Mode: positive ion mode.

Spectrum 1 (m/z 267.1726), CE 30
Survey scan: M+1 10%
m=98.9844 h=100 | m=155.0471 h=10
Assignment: Tributyl phosphate, CCCCOP(=O)(OCCCC)OCCCC; C12H27O4P, [M+H]+. No standard was run. Likely class: Organic phosphoric acids and derivatives. tR 1.0 min.
Peaks: 98.9844 H4O4P+ (loss of C12H24); 155.0471 C4H12O4P+ (loss of C8H16)
Possible structures for C12H27O4P [M+H]+ (probability): Tributyl phosphate, CCCCOP(=O)(OCCCC)OCCCC 91%; not listed 9%

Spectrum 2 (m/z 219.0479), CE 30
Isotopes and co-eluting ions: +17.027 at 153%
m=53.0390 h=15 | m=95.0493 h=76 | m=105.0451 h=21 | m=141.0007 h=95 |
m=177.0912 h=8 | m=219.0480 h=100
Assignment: Likely formula C12H10O2S ([M+H]+, ion C12H11O2S+). tR 1.0 min.
Peaks: 53.0390 C4H5+ (loss of C8H6O2S); 95.0493 C6H7O+ (loss of C6H4OS); 141.0007 C6H5O2S+ (loss of C6H6); 219.0480 precursor
Possible structures for C12H10O2S [M+H]+ (probability): Diphenylsulfone, O=S(=O)(c1ccccc1)c1ccccc1 45%; not listed 55%

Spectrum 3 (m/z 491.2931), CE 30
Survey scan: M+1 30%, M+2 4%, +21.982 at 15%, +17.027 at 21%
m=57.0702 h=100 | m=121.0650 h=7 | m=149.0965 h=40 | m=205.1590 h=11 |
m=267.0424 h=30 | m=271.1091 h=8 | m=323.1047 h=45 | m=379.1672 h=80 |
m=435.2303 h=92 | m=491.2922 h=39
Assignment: Likely formula C28H43O5P ([M+H]+, ion C28H44O5P+). tR 0.9 min.
Peaks: 57.0702 C4H9+; 121.0650 C8H9O+; 149.0965 C10H13O+; 205.1590 C14H21O+; 267.0424 C12H12O5P+; 271.1091 C13H20O4P+; 323.1047 C16H20O5P+ (loss of C12H24); 379.1672 C20H28O5P+ (loss of C8H16); 435.2303 C24H36O5P+ (loss of C4H8); 491.2922 precursor

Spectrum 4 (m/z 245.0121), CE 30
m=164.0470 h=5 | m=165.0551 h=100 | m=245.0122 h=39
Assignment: Formula only (level 4): C9H8O6S, [M+H]+. tR 1.0 min.
Peaks: 165.0551 C9H9O3+ (loss of SO3); 245.0122 precursor

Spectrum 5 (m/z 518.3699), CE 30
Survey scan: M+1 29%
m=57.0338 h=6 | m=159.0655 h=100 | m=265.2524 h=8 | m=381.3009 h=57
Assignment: Composition C27H52NO8+; not identified further. tR 1.0 min.
Peaks: 57.0338 C3H5O+; 159.0655 C7H11O4+; 265.2524 C18H33O+; 381.3009 C23H41O4+ (loss of C4H11NO4)

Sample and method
Source: Homo sapiens
Acquired on: Thermo Q Exactive Plus Orbitrap
Sample: material: jejunum lumen supernatant; method: HILIC, positive mode; time: time point 15; factor: Time point 15
Title: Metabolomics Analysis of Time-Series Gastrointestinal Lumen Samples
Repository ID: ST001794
